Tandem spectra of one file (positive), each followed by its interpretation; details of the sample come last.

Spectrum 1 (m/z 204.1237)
minor, 0-5%: 70.0658,72.0813 [C4H10N+],84.0449,86.0321,91.0546,113.1156,126.0550,130.1422,138.0547,144.1017,146.0604,188.0706. moderate, 5-20%: 58.0658 [C3H8N+],60.0451 [C2H6NO+],60.0815 [C3H10N+],84.0812 [C5H10N+],86.0968 [C5H12N+],145.0494 [C6H9O4+ loss of C3H9N]. major, 20-100%: 85.0288 [C4H5O2+],112.1122 [C7H14N+ loss of C2H4O4],129.1386,204.1227 [C9H18NO4+ precursor].
Ion formula C9H18NO4+; adduct and structure open. (p = 1.00). RT 2.0 min.

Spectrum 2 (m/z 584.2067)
minor, 0-5%: 71.0610 [C3H7N2+],77.0061 [C2H5OS+],181.0464. moderate, 5-20%: 84.0449 [C4H6NO+],84.0812 [C5H10N+],130.0323 [C5H8NOS+],130.0499 [C5H8NO3+],131.0451 [C4H7N2O3+],185.0384,209.0043,326.1003,436.1298,455.1486,566.1946 [C21H36N5O9S2+ loss of H2O]. major, 20-100%: 70.0656 [C4H8N+],118.0322 [C4H8NOS+],147.0585 [C5H11N2OS+],149.0742 [C5H13N2OS+],177.0326,231.0430,325.0991,454.1429.
C21H38N5O10S2+; most likely C21H37N5O10S2 as [M+H]+. No structure assigned. (p = 0.95). RT 1.4 min.
Chance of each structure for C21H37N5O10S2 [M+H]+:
CC(C)(CO)C(O)C(=O)NCCC(=O)NCCSSCC(NC(=O)CCC(N)C(=O)O)C(=O)NCC(=O)O (in silico), p=23%
something else, p=77%

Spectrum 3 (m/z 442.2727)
moderate, 5-20%: 84.0449 [C4H6NO+],84.0812 [C5H10N+],100.0760 [C5H10NO+],108.0527,110.0715 [C5H8N3+],112.1123 [C7H14N+],120.0810 [C8H10N+],129.1023 [C6H13N2O+],149.0596 [C9H9O2+],205.1335 [C12H17N2O+],207.1209,220.1327 [C13H18NO2+],276.2065 [C16H26N3O+],277.1884,294.2166,425.2423 [C25H33N2O4+ loss of NH3]. major, 20-100%: 70.0657 [C4H8N+],72.0813 [C4H10N+],86.0969 [C5H12N+],107.0494 [C7H7O+],206.1175 [C12H16NO2+],442.2696 [C25H36N3O4+ precursor].
C25H36N3O4+; most likely C25H35N3O4 as [M+H]+. No structure assigned. Likely class: Phenols. (p = 0.95). RT 2.3 min.
Chance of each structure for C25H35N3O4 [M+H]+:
NCCCCN(CCCNC(=O)CCc1ccc(O)cc1)C(=O)CCc1ccc(O)cc1 (in silico), p=17%
O=C(CCc1ccc(O)cc1)NCCCCNCCCNC(=O)CCc1ccc(O)cc1 (in silico), p=3%
something else, p=80%

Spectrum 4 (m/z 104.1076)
minor, 0-5%: 56.0502 [C3H6N+ loss of C2H8O],56.9655,57.0341 [C3H5O+ loss of C2H9N],57.0580,61.0113,69.0341,70.0133,71.0735,72.0813 [C4H10N+ loss of CH4O],79.0183,84.0811,84.9601,85.0289,86.0605,88.0396,102.0554,102.0916. moderate, 5-20%: 58.0658 [C3H8N+ loss of C2H6O],60.0451 [C2H6NO+ loss of C3H8],87.0444. major, 20-100%: 60.0815 [C3H10N+ loss of C2H4O],104.1073 [C5H14NO+ precursor].
Ion formula C5H14NO+; adduct and structure open. (p = 0.92). RT 1.7 min.

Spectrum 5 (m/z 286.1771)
minor, 0-5%: 55.0549,56.0502,60.0451 [C2H6NO+],69.0705,71.0690,102.0552,112.0871,116.0707 [C5H10NO2+],214.0973,229.1543 [C11H21N2O3+ loss of C2H3NO]. moderate, 5-20%: 72.0813 [C4H10N+],84.0448 [C4H6NO+],110.0715 [C5H8N3+],129.1022 [C6H13N2O+],134.0965 [C9H12N+],155.0814 [C7H11N2O2+],197.1285 [C10H17N2O2+ loss of C3H7NO2],286.1757 [C13H24N3O4+ precursor]. major, 20-100%: 70.0657 [C4H8N+],84.0812 [C5H10N+],86.0968 [C5H12N+],127.0866 [C6H11N2O+].
C13H24N3O4+; most likely C13H23N3O4 as [M+H]+. No structure assigned. (p = 0.96). RT 2.1 min.
Chance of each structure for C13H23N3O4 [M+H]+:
Gly-Pro-Ile, CCC(C)C(NC(=O)C1CCCN1C(=O)CN)C(=O)O, p=15%
Gly-Pro-Leu, CC(C)CC(NC(=O)C1CCCN1C(=O)CN)C(=O)O, p=10%
something else, p=75%

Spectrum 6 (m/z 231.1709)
minor, 0-5%: 73.0847,84.0448,87.1000,129.1022 [C6H13N2O+],215.1459. moderate, 5-20%: 55.0550 [C4H7+],56.0502 [C3H6N+],60.0815 [C3H10N+],69.0705 [C5H9+],70.0657 [C4H8N+],84.0813 [C5H10N+],100.0761 [C5H10NO+],116.0709 [C5H10NO2+],132.1020 [C6H14NO2+ loss of C5H9NO],168.1382 [C10H18NO+ loss of CH5NO2],173.0808,185.1647 [C10H21N2O+ loss of CH2O2]. major, 20-100%: 72.0814 [C4H10N+],85.0289 [C4H5O2+],86.0969 [C5H12N+],214.1438 [C11H20NO3+ loss of NH3],231.1703 [C11H23N2O3+ precursor].
Best ion formula, uncertain: C11H23N2O3+. Likely class: Carboxylic acids and derivatives. (p = 0.65). RT 2.0 min.

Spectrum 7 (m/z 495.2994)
minor, 0-5%: 129.1023 [C6H13N2O+],211.0748. moderate, 5-20%: 56.0502 [C3H6N+],58.0658 [C3H8N+],72.0814 [C4H10N+],86.0969 [C5H12N+],98.0968 [C6H12N+],113.0711 [C5H9N2O+],129.1386 [C7H17N2+],213.0907 [C14H13O2+],253.0856 [C16H13O3+],271.0958,421.2117 [C25H29N2O4+ loss of C3H10N2],466.2694 [C27H36N3O4+ loss of CH3N],478.2687 [C28H36N3O4+ loss of NH3]. major, 20-100%: 70.0657 [C4H8N+],84.0812 [C5H10N+],100.0760 [C5H10NO+],112.1123 [C7H14N+],155.1178 [C8H15N2O+],225.0907 [C15H13O2+],495.2963 [C28H39N4O4+ precursor].
C28H39N4O4+; most likely C28H38N4O4 as [M+H]+. No structure assigned. Likely class: Macrolactams. (p = 0.96). RT 2.2 min.
Chance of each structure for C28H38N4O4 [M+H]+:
O=C1CC2NCCCNCCCCN(CCCN1)C(=O)CCc1ccc(O)c(c1)Oc1ccc2cc1 (in silico), p=17%
O=C1CC2NCCCNCCCCN(CCCN1)C(=O)C(Cc1ccc(O)cc1)c1cc2ccc1O (in silico), p=3%
something else, p=80%

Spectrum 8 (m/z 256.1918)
minor, 0-5%: 55.0549 [C4H7+],60.0451 [C2H6NO+],67.0548 [C5H7+],69.0705 [C5H9+],79.0547 [C6H7+],81.0703 [C6H9+],85.0287 [C4H5O2+],93.0703 [C7H9+],96.0811 [C6H10N+],120.0809 [C8H10N+],129.1024,184.0735. moderate, 5-20%: 58.0658 [C3H8N+],70.0657 [C4H8N+],72.0813 [C4H10N+],84.0812 [C5H10N+],86.0968 [C5H12N+],104.1073 [C5H14NO+],110.0715,220.1694 [C14H22NO+ loss of 2 H2O],238.1798 [C14H24NO2+ loss of H2O]. major, 20-100%: 256.1903 [C14H26NO3+ precursor].
Best ion formula, uncertain: C14H26NO3+. (p = 0.81). RT 2.2 min.

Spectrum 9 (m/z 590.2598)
moderate, 5-20%: 56.0502 [C3H6N+],74.0606 [C3H8NO+],83.0608 [C4H7N2+],88.0397 [C3H6NO2+],102.0553 [C4H8NO2+],116.0708 [C5H10NO2+],120.0809 [C8H10N+],155.0813 [C7H11N2O2+],157.1334 [C8H17N2O+],181.0607 [C8H9N2O3+],185.1283 [C9H17N2O2+],303.1449,425.1774 [C17H25N6O7+],590.2551 [C26H36N7O9+ precursor]. major, 20-100%: 60.0451 [C2H6NO+],70.0657 [C4H8N+],72.0813 [C4H10N+],84.0449 [C4H6NO+],84.0812 [C5H10N+],86.0969 [C5H12N+],110.0715 [C5H8N3+],129.1023 [C6H13N2O+].
C26H36N7O9+; most likely C26H35N7O9 as [M+H]+. No structure assigned. Likely class: Polypeptides. (p = 0.91). RT 2.2 min.
Chance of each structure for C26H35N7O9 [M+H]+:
CC(NC(=O)C(NC(=O)C(N)CC(=O)O)C(C)O)C(=O)NC(Cc1cnc[nH]1)C(=O)NC(Cc1ccccc1)C(=O)O (in silico), p=4%
CC(NC(=O)C(CCC(=O)O)NC(=O)C(N)CO)C(=O)NC(Cc1cnc[nH]1)C(=O)NC(Cc1ccccc1)C(=O)O (in silico), p=3%
CC(NC(=O)C(CO)NC(=O)C(N)CCC(=O)O)C(=O)NC(Cc1cnc[nH]1)C(=O)NC(Cc1ccccc1)C(=O)O (in silico), p=3%
something else, p=90%

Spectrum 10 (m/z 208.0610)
moderate, 5-20%: 55.0550 [C4H7+],56.9655,67.0548 [C5H7+],70.0657,72.0814,79.0547 [C6H7+],81.0341 [C5H5O+],81.0704,84.0812,91.0546 [C7H7+],93.0702 [C7H9+],95.0496 [C6H7O+],95.0859,105.0703 [C8H9+],107.0856,119.0854,134.0599 [C8H8NO+ loss of C2H2O3],147.1167,149.0599 [C9H9O2+ loss of CHNO2],163.0586. major, 20-100%: 162.0548 [C9H8NO2+ loss of CH2O2],208.0601 [C10H10NO4+ precursor].
Best ion formula, uncertain: C10H10NO4+. (p = 0.88). RT 1.8 min.

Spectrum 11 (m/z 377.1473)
minor, 0-5%: 61.0291 [C2H5O2+],71.0497 [C4H7O+],81.0340 [C5H5O+],84.0448,110.0715,120.0810,173.0910. moderate, 5-20%: 57.0342 [C3H5O+],69.0341 [C4H5O+],72.0813,84.0812,86.0969,99.0444 [C5H7O2+],129.1023,198.0662 [C11H8N3O+],200.0820 [C11H10N3O+],216.0765 [C11H10N3O2+],244.0910. major, 20-100%: 70.0657,172.0868 [C10H10N3+],243.0873,377.1448 [C17H21N4O6+ precursor].
Formula C17H20N4O6, ion [M+H]+. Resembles Riboflavin (Cc1cc2nc3c(=O)[nH]c(=O)nc-3n(CC(O)C(O)C(O)CO)c2cc1C) but not peak for peak; possibly an isomer. (Organoheterocyclic compounds > Pteridines and derivatives). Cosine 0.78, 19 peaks. RT 2.2 min.

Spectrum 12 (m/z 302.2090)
minor, 0-5%: 61.0114,87.1001,104.0530,118.0865 [C5H12NO2+],203.1387,231.1696. moderate, 5-20%: 55.0550 [C4H7+],56.0502 [C3H6N+],84.0448 [C4H6NO+],85.0289 [C4H5O2+],110.0715 [C5H8N3+],120.0810 [C8H10N+],129.1022 [C6H13N2O+],132.1019 [C6H14NO2+]. major, 20-100%: 70.0657 [C4H8N+],72.0813 [C4H10N+],84.0813 [C5H10N+],86.0968 [C5H12N+],143.1178 [C7H15N2O+],157.1334 [C8H17N2O+],171.1127 [C8H15N2O2+],185.1284 [C9H17N2O2+].
C14H28N3O4+; most likely C14H27N3O4 as [M+H]+. No structure assigned. (p = 0.99). RT 2.2 min.
Chance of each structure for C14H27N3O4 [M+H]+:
Ala-Ile-Val, CCC(C)C(NC(=O)C(C)N)C(=O)NC(C(=O)O)C(C)C, p=8%
Ala-Val-Ile, CCC(C)C(NC(=O)C(NC(=O)C(C)N)C(C)C)C(=O)O, p=7%
something else, p=85%

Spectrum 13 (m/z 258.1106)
moderate, 5-20%: 55.0550 [C4H7+],67.0549 [C5H7+],69.0704 [C5H9+],71.0862 [C5H11+],81.0704 [C6H9+],84.0450 [C4H6NO+],88.0760 [C4H10NO+],95.0859 [C7H11+],129.1022,140.0684,184.0739 [C5H15NO4P+ loss of C3H6O2],200.1282. major, 20-100%: 57.0706 [C4H9+],70.0657 [C4H8N+],72.0814 [C4H10N+],84.0812 [C5H10N+],86.0969 [C5H12N+],104.1073 [C5H14NO+],105.0702 [C8H9+],125.0000 [C2H6O4P+],256.2630,258.1109 [C8H21NO6P+ precursor].
Ion formula C8H21NO6P+; adduct and structure open. (p = 0.92). RT 1.9 min.

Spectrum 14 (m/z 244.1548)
minor, 0-5%: 84.0449 [C4H6NO+],93.0703 [C7H9+],105.0701 [C8H9+]. moderate, 5-20%: 55.0549 [C4H7+],60.0815 [C3H10N+],67.0549 [C5H7+],69.0704 [C5H9+],70.0657 [C4H8N+],72.0814 [C4H10N+],81.0704 [C6H9+],83.0496 [C5H7O+],84.0813 [C5H10N+],86.0968 [C5H12N+],91.0546 [C7H7+],95.0857 [C7H11+],112.0508,129.1023,133.1011 [C10H13+],185.0807 [C9H13O4+ loss of C3H9N]. major, 20-100%: 85.0288 [C4H5O2+],114.0664,244.1537 [C12H22NO4+ precursor].
Level 3: CAR 5:1 | C12H21NO4 | [M+H]+. RT 1.8 min.

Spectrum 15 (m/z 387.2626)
minor, 0-5%: 84.0448,120.0808,186.1320,204.1419,274.1750,387.2628 [C18H35N4O5+ precursor]. moderate, 5-20%: 69.0704 [C5H9+],70.0657 [C4H8N+],72.0813 [C4H10N+],84.0812 [C5H10N+],87.1001,110.0715 [C5H8N3+],115.0867 [C5H11N2O+],129.1022 [C6H13N2O+],132.1019 [C6H14NO2+],143.0814 [C6H11N2O2+],256.1652 [C12H22N3O3+]. major, 20-100%: 86.0968 [C5H12N+],157.1334 [C8H17N2O+],185.1284 [C9H17N2O2+],203.1389 [C9H19N2O3+].
C18H35N4O5+; most likely C18H34N4O5 as [M+H]+. No structure assigned. (p = 0.90). RT 2.3 min.
Chance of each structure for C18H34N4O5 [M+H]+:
CCC(C)C(N)C(=O)NC(C)C(=O)NC(C)C(=O)NC(C(=O)O)C(C)CC, p=9%
CCC(C)C(NC(=O)C(NC(=O)C(C)NC(=O)C(C)N)C(C)CC)C(=O)O, p=6%
CCC(C)C(NC(=O)C(C)NC(=O)C(C)NC(=O)C(N)CC(C)C)C(=O)O (in silico), p=3%
something else, p=82%

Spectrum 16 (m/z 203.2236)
minor, 0-5%: 60.0451,60.0814,146.0599. moderate, 5-20%: 58.0658 [C3H8N+],72.0813 [C4H10N+],85.0288,113.1156,130.1421,188.0705,203.2227 [C10H27N4+ precursor]. major, 20-100%: 84.0812 [C5H10N+],112.1122,129.1386 [C7H17N2+ (*CCCCNCCCN)].
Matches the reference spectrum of Spermine. Formula C10H26N4, ion [M+H]+, structure NCCCNCCCCNCCCN. (Organonitrogen compounds). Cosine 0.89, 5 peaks. RT 1.7 min.

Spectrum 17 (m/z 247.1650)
major, 20-100%: 55.0550 [C4H7+],67.0549 [C5H7+],69.0705 [C5H9+],70.0658 [C4H8N+],72.0814 [C4H10N+],79.0548 [C6H7+],81.0704 [C6H9+],84.0812 [C5H10N+],85.0289 [C4H5O2+],86.0969 [C5H12N+],88.0761 [C4H10NO+],91.0546 [C7H7+],93.0702 [C7H9+],95.0859 [C7H11+],107.0859 [C8H11+],114.0665,120.0810 [C8H10N+],121.1014 [C9H13+],132.1018 [C6H14NO2+],135.1169 [C10H15+],245.2255,247.1662 [C11H23N2O4+ precursor].
Ion formula C11H23N2O4+; adduct and structure open. This ion alone may not settle the call. (p = 0.92). RT 1.5 min.

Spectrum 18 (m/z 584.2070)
moderate, 5-20%: 71.0609 [C3H7N2+],72.0814 [C4H10N+],77.0061 [C2H5OS+],88.0397 [C3H6NO2+],102.0552 [C4H8NO2+],129.1024 [C6H13N2O+],130.0498 [C5H8NO3+],131.0452 [C4H7N2O3+],185.0381,326.1023,436.1317,437.1548. major, 20-100%: 70.0657 [C4H8N+],84.0449 [C4H6NO+],84.0813 [C5H10N+],118.0322 [C4H8NOS+],147.0586 [C5H11N2OS+],149.0743 [C5H13N2OS+],177.0328 [C5H9N2O3S+],231.0428,325.0993,454.1422.
C21H38N5O10S2+; most likely C21H37N5O10S2 as [M+H]+. No structure assigned. (p = 0.94). RT 2.0 min.
Chance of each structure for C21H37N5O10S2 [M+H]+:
CC(C)(CO)C(O)C(=O)NCCC(=O)NCCSSCC(NC(=O)CCC(N)C(=O)O)C(=O)NCC(=O)O (in silico), p=23%
something else, p=77%

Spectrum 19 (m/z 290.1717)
moderate, 5-20%: 56.0501 [C3H6N+],69.0704 [C5H9+],86.0605 [C4H8NO+],110.0714 [C5H8N3+],116.0709 [C5H10NO2+],120.0810 [C8H10N+],130.0863 [C6H12NO2+]. major, 20-100%: 60.0451 [C2H6NO+],67.0548 [C5H7+],70.0657 [C4H8N+],72.0813 [C4H10N+],81.0703 [C6H9+],84.0448 [C4H6NO+],84.0812 [C5H10N+],85.0287 [C4H5O2+],86.0969 [C5H12N+],95.0860 [C7H11+],105.0701 [C8H9+],129.1022 [C6H13N2O+],131.0813 [C5H11N2O2+],132.1018 [C6H14NO2+],159.0763 [C6H11N2O3+].
C12H24N3O5+; most likely C12H23N3O5 as [M+H]+. No structure assigned. (p = 0.93). RT 1.5 min.

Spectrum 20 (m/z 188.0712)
moderate, 5-20%: 55.9351,56.9655,70.0658,72.0814,81.0704,84.0449 [C4H6NO+],84.0813,86.0969,88.0220,91.0546 [C7H7+ loss of C4H3NO2],113.0000,118.9674,121.9662,126.0552,143.0727,162.0548 [C9H8NO2+ loss of C2H2],163.9400,170.0599 [C11H8NO+ loss of H2O]. major, 20-100%: 118.0653 [C8H8N+ loss of C3H2O2],144.0806 [C10H10N+ loss of CO2],146.0600 [C9H8NO+ loss of C2H2O],188.0704 [C11H10NO2+ precursor].
Ion formula C11H10NO2+; adduct and structure open. May be an in-source fragment. (p = 0.98). RT 1.6 min.

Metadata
Organism or sample type: Mus musculus
MS platform: Q Exactive Plus
Study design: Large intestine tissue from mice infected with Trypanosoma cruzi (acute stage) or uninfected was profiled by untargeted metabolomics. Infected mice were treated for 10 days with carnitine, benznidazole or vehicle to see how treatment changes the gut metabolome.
Sample metadata: treatment: carnitine; intestine segment position: C; health: acute Chagas disease (T. cruzi infected); material: large intestine tissue; time: 10 days of treatment
Title: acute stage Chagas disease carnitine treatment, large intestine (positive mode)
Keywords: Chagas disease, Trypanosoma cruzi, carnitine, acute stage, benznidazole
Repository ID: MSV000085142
